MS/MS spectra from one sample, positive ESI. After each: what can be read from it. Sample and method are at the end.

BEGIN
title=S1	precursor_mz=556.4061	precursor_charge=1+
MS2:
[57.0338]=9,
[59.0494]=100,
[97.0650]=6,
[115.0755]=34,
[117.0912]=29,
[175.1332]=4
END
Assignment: Ion C27H58NO10+, likely [M+NH4]+ of C27H54O10; structure open. Class: Organooxygen compounds. Confidence 0.95. tR 17.8 min.
Candidates for C27H54O10 [M+NH4]+, with the chance of each: CC(O)COC(C)COC(C)COC(C)COC(C)COC(C)COC(C)COC(C)COCC1CO1 (in silico): 11% | CC(CO)OCC(C)OCC(C)OCC(C)OCC(C)OCC(C)OCC(C)OCC(C)OCC1CO1 (in silico): 3% | none of these: 86%
Assigned peaks: 117.0912: C6H13O2+ | 115.0755: C6H11O2+ | 97.0650: C6H9O+ | 59.0494: C3H7O+ | 57.0338: C3H5O+

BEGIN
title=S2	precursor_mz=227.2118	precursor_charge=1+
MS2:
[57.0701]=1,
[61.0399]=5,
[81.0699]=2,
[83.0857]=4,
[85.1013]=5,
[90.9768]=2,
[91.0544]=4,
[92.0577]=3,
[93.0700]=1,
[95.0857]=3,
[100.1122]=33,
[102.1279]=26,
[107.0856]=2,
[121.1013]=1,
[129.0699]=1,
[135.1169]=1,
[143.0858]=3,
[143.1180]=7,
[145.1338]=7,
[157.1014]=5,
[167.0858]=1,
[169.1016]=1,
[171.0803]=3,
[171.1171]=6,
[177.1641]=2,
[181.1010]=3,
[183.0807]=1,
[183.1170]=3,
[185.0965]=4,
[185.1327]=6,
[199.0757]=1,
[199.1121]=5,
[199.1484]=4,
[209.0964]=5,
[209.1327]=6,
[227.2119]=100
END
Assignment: Ion C13H27N2O+, likely [M+H]+ of C13H26N2O; structure open. Confidence 0.94. tR 17.8 min.
Candidates for C13H26N2O [M+H]+, with the chance of each: 1-cyclohexyl-3-(3-methylpentan-2-yl)urea, CCC(C)C(C)NC(=O)NC1CCCCC1: 8% | 1-cyclohexyl-3-(3,3-dimethylbutan-2-yl)urea, CC(NC(=O)NC1CCCCC1)C(C)(C)C: 6% | none of these: 86%
Assigned peaks: 227.2119: C13H27N2O+ (precursor) | 145.1338: C7H17N2O+ (loss of C6H10) | 143.1180: C7H15N2O+ (loss of C6H12) | 107.0856: C8H11+ | 102.1279: C6H16N+ | 100.1122: C6H14N+ | 95.0857: C7H11+ | 91.0544: C7H7+ | 85.1013: C6H13+ | 83.0857: C6H11+ | 81.0699: C6H9+ | 57.0701: C4H9+

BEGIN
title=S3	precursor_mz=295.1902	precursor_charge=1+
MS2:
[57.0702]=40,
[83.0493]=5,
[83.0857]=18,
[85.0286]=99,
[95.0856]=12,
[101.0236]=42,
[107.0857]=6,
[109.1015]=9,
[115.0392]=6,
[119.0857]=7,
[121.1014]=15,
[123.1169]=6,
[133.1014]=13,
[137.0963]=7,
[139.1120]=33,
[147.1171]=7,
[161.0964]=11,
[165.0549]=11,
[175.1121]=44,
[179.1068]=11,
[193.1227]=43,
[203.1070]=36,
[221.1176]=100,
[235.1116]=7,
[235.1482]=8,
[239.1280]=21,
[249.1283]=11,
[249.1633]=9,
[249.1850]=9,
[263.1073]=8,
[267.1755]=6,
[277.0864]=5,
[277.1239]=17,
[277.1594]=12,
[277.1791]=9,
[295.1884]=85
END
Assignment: Tentative: 6-Gingerol (C17H26O4, [M+H]+), CCCCCC(O)CC(=O)CCc1ccc(O)c(OC)c1, or a close isomer. Belongs to Phenols. tR 17.8 min.
Assigned peaks: 295.1884: C17H27O4+ (precursor) | 239.1280: C13H19O4+ (loss of C4H8) | 221.1176: C13H17O3+ (loss of C4H10O) | 193.1227: C12H17O2+ | 179.1068: C11H15O2+ | 175.1121: C12H15O+ | 165.0549: C9H9O3+ | 139.1120: C9H15O+ | 121.1014: C9H13+ | 101.0236: C4H5O3+ | 85.0286: C4H5O2+

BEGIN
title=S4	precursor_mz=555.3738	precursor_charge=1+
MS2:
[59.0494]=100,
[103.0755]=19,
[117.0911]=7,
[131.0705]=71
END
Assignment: Ion formula C27H55O11+; adduct and structure open. Confidence 0.96. tR 17.9 min.
Assigned peaks: 131.0705: C6H11O3+ | 117.0911: C6H13O2+ | 103.0755: C5H11O2+ | 59.0494: C3H7O+

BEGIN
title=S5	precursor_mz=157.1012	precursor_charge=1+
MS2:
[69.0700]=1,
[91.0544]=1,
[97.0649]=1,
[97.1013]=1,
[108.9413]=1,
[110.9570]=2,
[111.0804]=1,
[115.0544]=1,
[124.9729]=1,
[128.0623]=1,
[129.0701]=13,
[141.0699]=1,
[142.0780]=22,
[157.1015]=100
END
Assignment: Ion formula C12H13+; adduct and structure open. Confidence 1.00. tR 18.1 min.
Assigned peaks: 157.1015: C12H13+ (precursor) | 142.0780: C11H10+• | 141.0699: C11H9+ (loss of CH4) | 129.0701: C10H9+ (loss of C2H4) | 69.0700: C5H9+ (loss of C7H4)

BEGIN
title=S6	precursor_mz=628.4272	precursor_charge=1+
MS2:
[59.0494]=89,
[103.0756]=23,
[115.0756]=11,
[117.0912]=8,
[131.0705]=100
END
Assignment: Ion C30H62NO12+, likely [M+NH4]+ of C30H58O12; structure open. Confidence 0.98. tR 18.2 min.
Assigned peaks: 131.0705: C6H11O3+ | 117.0912: C6H13O2+ | 115.0756: C6H11O2+ | 103.0756: C5H11O2+ | 59.0494: C3H7O+

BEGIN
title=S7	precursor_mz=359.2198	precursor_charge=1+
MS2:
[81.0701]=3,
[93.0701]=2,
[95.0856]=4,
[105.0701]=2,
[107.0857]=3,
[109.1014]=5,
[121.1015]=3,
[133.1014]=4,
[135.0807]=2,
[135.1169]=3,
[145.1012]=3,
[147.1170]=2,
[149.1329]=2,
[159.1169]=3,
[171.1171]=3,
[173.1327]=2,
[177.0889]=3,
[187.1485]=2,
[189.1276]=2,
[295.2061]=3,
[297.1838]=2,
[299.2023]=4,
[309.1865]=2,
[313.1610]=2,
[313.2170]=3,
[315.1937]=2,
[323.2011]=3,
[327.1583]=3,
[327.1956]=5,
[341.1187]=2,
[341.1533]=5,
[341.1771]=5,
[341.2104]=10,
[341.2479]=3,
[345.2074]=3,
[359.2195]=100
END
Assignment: Ion C20H32NaO4+, likely [M+Na]+ of C20H32O4; structure open. Class: Prenol lipids. Confidence 0.97. tR 18.2 min.
Assigned peaks: 359.2195: C20H32NaO4+ (precursor) | 341.2104: C20H30NaO3+ (loss of H2O) | 315.1937: C18H28NaO3+ (loss of C2H4O) | 297.1838: C18H26NaO2+ (loss of C2H6O2) | 189.1276: C13H17O+ | 187.1485: C14H19+ | 177.0889: C9H14NaO2+ | 173.1327: C13H17+ | 171.1171: C13H15+ | 159.1169: C12H15+ | 149.1329: C11H17+ | 147.1170: C11H15+ | 145.1012: C11H13+ | 135.1169: C10H15+ | 135.0807: C9H11O+ | 133.1014: C10H13+ | 121.1015: C9H13+ | 109.1014: C8H13+ | 107.0857: C8H11+ | 105.0701: C8H9+ | 95.0856: C7H11+ | 93.0701: C7H9+ | 81.0701: C6H9+

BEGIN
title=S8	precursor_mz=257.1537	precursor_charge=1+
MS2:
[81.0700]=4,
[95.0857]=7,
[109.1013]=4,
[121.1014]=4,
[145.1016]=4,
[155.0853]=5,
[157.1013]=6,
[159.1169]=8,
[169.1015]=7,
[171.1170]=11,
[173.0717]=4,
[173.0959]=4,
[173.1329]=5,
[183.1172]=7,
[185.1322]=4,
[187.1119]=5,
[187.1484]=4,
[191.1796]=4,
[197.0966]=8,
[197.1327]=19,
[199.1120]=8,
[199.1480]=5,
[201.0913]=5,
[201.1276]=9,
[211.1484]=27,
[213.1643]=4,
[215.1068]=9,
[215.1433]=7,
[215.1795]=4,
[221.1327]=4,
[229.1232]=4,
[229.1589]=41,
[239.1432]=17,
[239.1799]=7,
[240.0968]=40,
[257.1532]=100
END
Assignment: Ion formula C17H21O2+; adduct and structure open. Confidence 0.99. tR 18.2 min.
Assigned peaks: 257.1532: C17H21O2+ (precursor) | 239.1432: C17H19O+ (loss of H2O) | 229.1589: C16H21O+ (loss of CO) | 229.1232: C15H17O2+ (loss of C2H4) | 221.1327: C17H17+ (loss of 2 H2O) | 215.1433: C15H19O+ (loss of C2H2O) | 215.1068: C14H15O2+ (loss of C3H6) | 213.1643: C16H21+ (loss of CO2) | 211.1484: C16H19+ (loss of CH2O2) | 201.1276: C14H17O+ (loss of C3H4O) | 201.0913: C13H13O2+ (loss of C4H8) | 199.1480: C15H19+ (loss of C2H2O2) | 199.1120: C14H15O+ (loss of C3H6O) | 197.1327: C15H17+ (loss of C2H4O2) | 197.0966: C14H13O+ (loss of C3H8O) | 187.1484: C14H19+ (loss of C3H2O2) | 187.1119: C13H15O+ (loss of C4H6O) | 185.1322: C14H17+ (loss of C3H4O2) | 183.1172: C14H15+ (loss of C3H6O2) | 173.1329: C13H17+ (loss of C4H4O2) | 173.0959: C12H13O+ (loss of C5H8O) | 171.1170: C13H15+ (loss of C4H6O2) | 169.1015: C13H13+ (loss of C4H8O2) | 159.1169: C12H15+ (loss of C5H6O2) | 157.1013: C12H13+ | 155.0853: C12H11+ | 145.1016: C11H13+ | 121.1014: C9H13+ | 109.1013: C8H13+ | 95.0857: C7H11+ | 81.0700: C6H9+

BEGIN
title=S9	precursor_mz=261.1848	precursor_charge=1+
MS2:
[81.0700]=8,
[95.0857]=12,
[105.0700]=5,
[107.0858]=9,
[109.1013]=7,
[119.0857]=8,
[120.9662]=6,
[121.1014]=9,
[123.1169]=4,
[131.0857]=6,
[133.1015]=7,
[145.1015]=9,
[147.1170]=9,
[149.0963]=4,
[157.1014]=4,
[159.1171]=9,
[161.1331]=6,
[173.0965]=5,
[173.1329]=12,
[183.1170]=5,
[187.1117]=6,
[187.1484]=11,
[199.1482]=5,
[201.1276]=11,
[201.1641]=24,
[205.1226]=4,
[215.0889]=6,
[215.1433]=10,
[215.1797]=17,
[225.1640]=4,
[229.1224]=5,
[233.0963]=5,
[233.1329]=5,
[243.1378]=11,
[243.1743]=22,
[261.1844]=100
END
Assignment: Ion formula C17H25O2+; adduct and structure open. Confidence 0.99. tR 18.3 min.
Assigned peaks: 261.1844: C17H25O2+ (precursor) | 243.1743: C17H23O+ (loss of H2O) | 225.1640: C17H21+ (loss of 2 H2O) | 215.1797: C16H23+ (loss of CH2O2) | 215.1433: C15H19O+ (loss of C2H6O) | 205.1226: C13H17O2+ (loss of C4H8) | 201.1641: C15H21+ (loss of C2H4O2) | 201.1276: C14H17O+ (loss of C3H8O) | 199.1482: C15H19+ (loss of C2H6O2) | 187.1484: C14H19+ (loss of C3H6O2) | 187.1117: C13H15O+ (loss of C4H10O) | 183.1170: C14H15+ (loss of C3H10O2) | 173.1329: C13H17+ (loss of C4H8O2) | 173.0965: C12H13O+ (loss of C5H12O) | 161.1331: C12H17+ | 159.1171: C12H15+ | 157.1014: C12H13+ | 149.0963: C10H13O+ | 147.1170: C11H15+ | 145.1015: C11H13+ | 133.1015: C10H13+ | 131.0857: C10H11+ | 123.1169: C9H15+ | 121.1014: C9H13+ | 119.0857: C9H11+ | 109.1013: C8H13+ | 107.0858: C8H11+ | 105.0700: C8H9+ | 95.0857: C7H11+ | 81.0700: C6H9+

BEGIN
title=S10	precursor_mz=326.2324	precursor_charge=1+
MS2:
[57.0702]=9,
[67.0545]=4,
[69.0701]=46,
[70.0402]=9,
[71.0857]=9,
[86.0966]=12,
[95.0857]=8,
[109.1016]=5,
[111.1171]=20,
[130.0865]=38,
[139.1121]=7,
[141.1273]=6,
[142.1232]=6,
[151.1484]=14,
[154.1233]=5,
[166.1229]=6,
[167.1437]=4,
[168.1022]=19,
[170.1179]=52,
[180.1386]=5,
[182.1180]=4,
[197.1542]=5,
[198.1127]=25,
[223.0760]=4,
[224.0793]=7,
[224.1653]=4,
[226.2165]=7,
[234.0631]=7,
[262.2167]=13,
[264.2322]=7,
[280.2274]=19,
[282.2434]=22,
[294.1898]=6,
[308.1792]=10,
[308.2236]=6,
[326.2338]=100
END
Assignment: Ion formula C18H32NO4+; adduct and structure open. Confidence 0.98. tR 18.3 min.
Assigned peaks: 326.2338: C18H32NO4+ (precursor) | 308.2236: C18H30NO3+ (loss of H2O) | 282.2434: C17H32NO2+ (loss of CO2) | 280.2274: C17H30NO2+ (loss of CH2O2) | 264.2322: C17H30NO+ (loss of CH2O3) | 262.2167: C17H28NO+ (loss of CH2O2 + H2O) | 226.2165: C14H28NO+ | 224.1653: C13H22NO2+ | 198.1127: C10H16NO3+ | 197.1542: C12H21O2+ | 182.1180: C10H16NO2+ | 180.1386: C11H18NO+ | 170.1179: C9H16NO2+ | 168.1022: C9H14NO2+ | 167.1437: C11H19O+ | 166.1229: C10H16NO+ | 154.1233: C9H16NO+ | 151.1484: C11H19+ | 142.1232: C8H16NO+ | 141.1273: C9H17O+ | 139.1121: C9H15O+ | 130.0865: C6H12NO2+ | 111.1171: C8H15+ | 109.1016: C8H13+ | 95.0857: C7H11+ | 86.0966: C5H12N+ | 71.0857: C5H11+ | 69.0701: C5H9+ | 67.0545: C5H7+ | 57.0702: C4H9+

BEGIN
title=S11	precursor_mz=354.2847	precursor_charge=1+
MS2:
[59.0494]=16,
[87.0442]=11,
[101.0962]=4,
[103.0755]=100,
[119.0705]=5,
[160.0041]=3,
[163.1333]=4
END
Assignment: Ion C17H40NO6+, likely [M+NH4]+ of C17H36O6; structure open. Class: Organooxygen compounds. Confidence 0.94. tR 18.5 min.
Candidates for C17H36O6 [M+NH4]+, with the chance of each: CCCCOCCOCCOCOCCOCCOCCCC: 42% | none of these: 58%
Assigned peaks: 163.1333: C8H19O3+ | 119.0705: C5H11O3+ | 103.0755: C5H11O2+ | 101.0962: C6H13O+ | 87.0442: C4H7O2+ | 59.0494: C3H7O+

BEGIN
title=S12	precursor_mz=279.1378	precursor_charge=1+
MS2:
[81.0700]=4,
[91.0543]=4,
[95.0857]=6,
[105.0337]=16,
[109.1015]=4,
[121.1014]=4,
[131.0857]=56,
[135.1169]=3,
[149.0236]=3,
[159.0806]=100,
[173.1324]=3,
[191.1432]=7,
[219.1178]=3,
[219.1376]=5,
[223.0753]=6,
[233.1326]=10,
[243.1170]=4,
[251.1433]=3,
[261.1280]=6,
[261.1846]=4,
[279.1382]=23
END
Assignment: Ion formula C19H19O2+; adduct and structure open. Confidence 1.00. tR 18.5 min.
Assigned peaks: 279.1382: C19H19O2+ (precursor) | 261.1280: C19H17O+ (loss of H2O) | 233.1326: C18H17+ (loss of CH2O2) | 223.0753: C15H11O2+ (loss of C4H8) | 159.0806: C11H11O+ | 131.0857: C10H11+ | 105.0337: C7H5O+ | 95.0857: C7H11+

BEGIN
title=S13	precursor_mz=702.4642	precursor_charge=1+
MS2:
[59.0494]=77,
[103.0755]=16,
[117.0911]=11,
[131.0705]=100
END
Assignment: Ion C33H68NO14+, likely [M+NH4]+ of C33H64O14; structure open. Class: Carboxylic acids and derivatives. Confidence 0.91. tR 18.5 min.
Assigned peaks: 131.0705: C6H11O3+ | 117.0911: C6H13O2+ | 103.0755: C5H11O2+ | 59.0494: C3H7O+

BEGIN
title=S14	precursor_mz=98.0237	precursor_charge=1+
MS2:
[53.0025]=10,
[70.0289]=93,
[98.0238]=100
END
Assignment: Ion C4H4NO2+, likely [M+H]+ of C4H3NO2; structure open. Confidence 0.99. tR 18.5 min.
Candidates for C4H3NO2 [M+H]+, with the chance of each: Maleimide, O=C1C=CC(=O)N1: 37% | 2-oxa-6-azabicyclo[2.2.0]hex-5-en-3-one, O=C1OC2N=CC12: 3% | none of these: 60%
Assigned peaks: 98.0238: C4H4NO2+ (precursor) | 70.0289: C3H4NO+ (loss of CO) | 53.0025: C3HO+ (loss of CH3NO)

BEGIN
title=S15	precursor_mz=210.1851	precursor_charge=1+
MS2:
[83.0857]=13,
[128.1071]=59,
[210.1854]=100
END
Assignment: Ion formula C13H24NO+; adduct and structure open. Confidence 1.00. tR 18.6 min.
Candidates for C13H23NO [M+H]+, with the chance of each: N,N-dicyclohexylformamide, O=CN(C1CCCCC1)C1CCCCC1: 22% | N-cyclohexylcyclohexanecarboxamide, O=C(NC1CCCCC1)C1CCCCC1: 5% | none of these: 73%
Assigned peaks: 210.1854: C13H24NO+ (precursor) | 128.1071: C7H14NO+ (loss of C6H10) | 83.0857: C6H11+

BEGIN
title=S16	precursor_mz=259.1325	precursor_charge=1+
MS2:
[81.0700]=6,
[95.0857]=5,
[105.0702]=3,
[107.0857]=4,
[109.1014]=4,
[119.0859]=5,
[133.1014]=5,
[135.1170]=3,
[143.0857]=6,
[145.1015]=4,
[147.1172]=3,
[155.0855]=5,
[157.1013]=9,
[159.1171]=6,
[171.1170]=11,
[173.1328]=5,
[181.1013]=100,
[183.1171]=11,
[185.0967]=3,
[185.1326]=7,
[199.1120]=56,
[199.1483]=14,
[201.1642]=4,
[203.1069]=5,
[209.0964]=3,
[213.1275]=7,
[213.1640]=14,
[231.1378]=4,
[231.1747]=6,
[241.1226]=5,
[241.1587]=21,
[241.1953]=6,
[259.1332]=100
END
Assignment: Ion formula C16H19O3+; adduct and structure open. Confidence 1.00. tR 18.6 min.
Assigned peaks: 259.1332: C16H19O3+ (precursor) | 241.1226: C16H17O2+ (loss of H2O) | 231.1378: C15H19O2+ (loss of CO) | 213.1275: C15H17O+ (loss of CH2O2) | 203.1069: C13H15O2+ (loss of C3H4O) | 199.1120: C14H15O+ (loss of C2H4O2) | 185.1326: C14H17+ (loss of C2H2O3) | 183.1171: C14H15+ (loss of C2H4O3) | 181.1013: C14H13+ (loss of C2H6O3) | 173.1328: C13H17+ (loss of C3H2O3) | 171.1170: C13H15+ (loss of C3H4O3) | 159.1171: C12H15+ | 157.1013: C12H13+ | 155.0855: C12H11+ | 143.0857: C11H11+ | 133.1014: C10H13+ | 119.0859: C9H11+ | 95.0857: C7H11+ | 81.0700: C6H9+

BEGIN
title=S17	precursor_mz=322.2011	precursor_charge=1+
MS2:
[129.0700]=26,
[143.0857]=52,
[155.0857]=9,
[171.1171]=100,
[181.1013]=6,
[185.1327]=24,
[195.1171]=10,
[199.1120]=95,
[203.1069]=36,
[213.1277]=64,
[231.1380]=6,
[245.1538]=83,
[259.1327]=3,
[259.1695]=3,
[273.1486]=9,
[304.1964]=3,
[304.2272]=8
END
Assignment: Ion C18H28NO4+, likely [M+NH4]+ of C18H24O4; structure open. Confidence 0.93. tR 18.7 min.
Assigned peaks: 273.1486: C17H21O3+ (loss of CH7NO) | 245.1538: C16H21O2+ (loss of C2H7NO2) | 231.1380: C15H19O2+ (loss of C3H9NO2) | 213.1277: C15H17O+ | 203.1069: C13H15O2+ | 195.1171: C15H15+ | 185.1327: C14H17+ | 171.1171: C13H15+ | 155.0857: C12H11+ | 143.0857: C11H11+ | 129.0700: C10H9+

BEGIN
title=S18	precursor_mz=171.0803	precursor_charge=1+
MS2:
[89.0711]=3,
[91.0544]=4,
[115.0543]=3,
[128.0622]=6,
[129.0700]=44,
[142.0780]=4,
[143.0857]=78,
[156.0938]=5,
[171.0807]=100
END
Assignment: Ion formula C12H11O+; adduct and structure open. Confidence 1.00. tR 18.7 min.
Assigned peaks: 171.0807: C12H11O+ (precursor) | 143.0857: C11H11+ (loss of CO) | 129.0700: C10H9+ (loss of C2H2O) | 91.0544: C7H7+ (loss of C5H4O)

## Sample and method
Acquired on: Q Exactive HF
Sample metadata: material: river surface water; method: LC-HRMS Q Exactive HF, positive mode; extract: solid-phase extraction (HLB disk), acetonitrile/water 10:90; setting: river, Luxembourg monitoring
Project: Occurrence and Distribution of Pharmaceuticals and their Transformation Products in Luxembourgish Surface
